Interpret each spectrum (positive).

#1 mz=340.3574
340.3572 999 precursor
88.0762 110 C4H10NO+
89.0782 8
338.3430 7
270.3156 7 C18H40N+ (loss of C4H6O)
85.1020 6 C6H13+
-> Likely formula C22H45NO ([M+H]+, ion C22H46NO+). Observed at 10.0 min.
Structure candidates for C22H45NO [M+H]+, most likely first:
  N-octadecylbutanamide, CCCCCCCCCCCCCCCCCCNC(=O)CCC (0.11)
  4-octadecylmorpholine, CCCCCCCCCCCCCCCCCCN1CCOCC1 (0.06)
  2-methyl-N-octadecylpropanamide, CCCCCCCCCCCCCCCCCCNC(=O)C(C)C (0.03)
  none of these (0.80)

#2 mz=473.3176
361.1927 999 C21H30O3P+
305.1298 527 C17H22O3P+
362.1965 248
417.2563 197 C25H38O3P+ (loss of C4H8)
249.0671 184 C13H14O3P+
306.1335 105
418.2601 66
473.3173 43 precursor
250.0699 25
363.1997 25
147.1174 14
173.0362 14
229.1002 11
307.1320 10
-> Likely formula C29H45O3P ([M+H]+, ion C29H46O3P+). Class: Benzene and substituted derivatives. Observed at 9.8 min.
Structure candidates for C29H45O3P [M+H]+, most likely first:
  CC(C)(C)c1ccc(OP(C)(=O)Oc2ccc(C(C)(C)C)cc2C(C)(C)C)c(C(C)(C)C)c1 (0.25)
  bis(2,4-ditert-butylphenyl) methyl phosphite, COP(Oc1ccc(C(C)(C)C)cc1C(C)(C)C)Oc1ccc(C(C)(C)C)cc1C(C)(C)C (0.14)
  Cc1cc(C(C)(C)C)c(OP(O)Oc2ccc(C(C)(C)C)cc2C(C)(C)C)c(C(C)(C)C)c1 (0.11)
  none of these (0.50)

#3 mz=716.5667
536.5031 999 C34H66NO3+
537.5059 386
282.2783 258 C18H36NO+
554.5145 241 C34H68NO4+
555.5150 118
264.2681 107 C18H34N+
272.2592 101 C16H34NO2+
518.4956 69
575.5054 67 C37H67O4+
538.5073 63
283.2820 57
306.2787 56 C20H36NO+
247.2419 43 C18H31+
300.2899 39
-> Likely formula C40H77NO9 ([M+H]+, ion C40H78NO9+). Class: Sphingolipids. Observed at 10.2 min.

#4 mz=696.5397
262.2526 999 C18H32N+
263.2549 258
516.4733 185
280.2628 154 C18H34NO+
227.1292 110 C15H17NO+•
517.4783 101 C38H61+
250.2519 98 C17H32N+
518.4885 87
696.5348 71 precursor
493.3878 70 C30H53O5+
245.2247 70 C18H29+
125.0966 65 C8H13O+
693.5278 59
693.4600 54
-> Likely formula C40H73NO8 ([M+H]+, ion C40H74NO8+). Class: Sphingolipids. Observed at 10.0 min.

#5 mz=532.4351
207.1013 999 C12H15O3+
208.1049 146
165.0915 133 C10H13O2+
262.2525 104 C18H32N+
249.1114 95 C14H17O4+
149.0988 34
195.1004 32
101.0707 30
280.2655 29
135.0809 27
147.0794 23
299.3095 23
282.2800 22
196.1049 20
-> Likely formula C33H54O4 ([M+NH4]+, ion C33H58NO4+). Observed at 11.0 min.
Structure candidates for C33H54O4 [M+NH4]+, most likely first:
  C=C(CCCC(C)CCCC(C)CCCC(C)C)CCc1c(C)c(OC(C)=O)c(C)c(C)c1OC(C)=O (in silico) (0.11)
  CCCCCCCCCCCCCCCCC(C)=CCc1c(C)c(OC(C)=O)c(C)c(C)c1OC(C)=O (0.06)
  none of these (0.83)

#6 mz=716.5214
262.2527 999 C18H32N+
516.4775 222 C34H62NO2+
263.2564 213
534.4881 201 C34H64NO3+
575.5037 153 C37H67O4+
250.2527 124 C17H32N+
280.2632 119 C18H34NO+
517.4805 81
535.4910 75
696.5424 67
272.2581 63 C16H34NO2+
518.4913 63 C34H64NO2+
576.5076 62
504.4776 57 C33H62NO2+
-> Likely formula C39H74NO8P ([M+H]+, ion C39H75NO8P+). Class: Glycerophospholipids. Observed at 9.9 min.

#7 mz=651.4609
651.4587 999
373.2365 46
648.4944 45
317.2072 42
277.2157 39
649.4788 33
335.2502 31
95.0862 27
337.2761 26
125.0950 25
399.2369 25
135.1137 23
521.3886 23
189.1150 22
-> Unassigned. Observed at 9.9 min.

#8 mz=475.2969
251.0462 999 C12H12O4P+
307.1090 979 C16H20O4P+
363.1720 886 C20H28O4P+
364.1758 229
308.1123 217
252.0507 127
419.2366 54
175.0162 39
165.0906 31
147.1168 29
309.1145 28
325.1191 23
365.1773 21
269.0542 20
-> Likely formula C28H43O4P ([M+H]+, ion C28H44O4P+). Class: Organic phosphoric acids and derivatives. Observed at 10.5 min.
Structure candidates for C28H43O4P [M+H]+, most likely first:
  bis(2,4-ditert-butylphenyl) hydrogen phosphate, CC(C)(C)c1ccc(OP(=O)(O)Oc2ccc(C(C)(C)C)cc2C(C)(C)C)c(C(C)(C)C)c1 (0.30)
  bis(2,6-ditert-butylphenyl) hydrogen phosphate, CC(C)(C)c1cccc(C(C)(C)C)c1OP(=O)(O)Oc1c(C(C)(C)C)cccc1C(C)(C)C (0.07)
  CC(C)(C)CC(C)(C)c1ccc(OP(=O)(O)Oc2ccc(C(C)(C)CC(C)(C)C)cc2)cc1 (0.04)
  bis(3,5-ditert-butylphenyl) hydrogen phosphate, CC(C)(C)c1cc(OP(=O)(O)Oc2cc(C(C)(C)C)cc(C(C)(C)C)c2)cc(C(C)(C)C)c1 (0.03)
  none of these (0.56)

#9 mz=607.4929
179.1429 999 C12H19O+
313.2729 979 C19H37O3+
277.2158 943 C18H29O2+
589.4832 731 C37H65O5+ (loss of H2O)
351.2532 623 C21H35O4+
135.1172 323 C10H15+
278.2199 296
590.4860 282
314.2777 221
151.1082 182
99.0813 179
121.1007 174 C9H13+
161.1314 167 C12H17+
295.2277 158 C18H31O3+
-> Ion formula probably C37H67O6+. Observed at 10.8 min.

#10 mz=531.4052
531.4048 999 precursor
457.3677 189 C30H49O3+ (loss of C3H6O2)
439.3573 168 C30H47O2+ (loss of C3H8O3)
513.3888 167
133.1016 154 C10H13+
149.1350 144
119.0848 109 C9H11+
121.1006 102 C9H13+
107.0865 98
93.0704 98 C7H9+
147.1158 96 C11H15+
161.1338 90
458.3700 80
301.2512 71 C21H33O+
-> The ion is C33H55O5+. Class: Prenol lipids. Observed at 10.3 min.

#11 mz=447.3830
165.0908 999 C10H13O2+
135.0797 499 C9H11O+
163.0748 427 C10H11O2+
429.3734 308 C29H49O2+ (loss of H2O)
166.0938 139
181.0850 137 C10H13O3+
107.0859 110 C8H11+
164.0775 101
205.1223 86 C13H17O2+
430.3780 80
139.0773 69
177.0901 55 C11H13O2+
136.0832 54
153.0906 52 C9H13O2+
-> The ion is C29H51O3+. Class: Prenol lipids. Observed at 10.9 min.

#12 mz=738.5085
597.4876 999 C39H65O4+
598.4905 415
184.0727 270 C5H15NO4P+
599.4935 108
263.2363 73 C18H31O+
306.2769 64 C20H36NO+
121.1011 50 C9H13+
337.2732 49 C21H37O3+
335.2582 46 C21H35O3+
123.1165 45 C9H15+
601.5134 44
304.2620 39
261.2216 37
735.4869 28
-> The ion is C41H73NO8P+. Class: Glycerophospholipids. Observed at 10.2 min.

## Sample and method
Source given for the study: food metagenome
Instrument: maXis
Study design: Grain, plant, animal-feed and complex food samples from the Global FoodOmics project were profiled by untargeted LC-MS/MS. The design is a survey of many different foods with no intervention.
Food description: mazuri wild herbivore boost supplement 35
Method: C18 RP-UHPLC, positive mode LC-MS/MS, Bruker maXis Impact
Extract: ethanol
Material: Grain_mixtures_zoo_foods_soy_base
Title: GFOP - Food - Plate22 grain complex
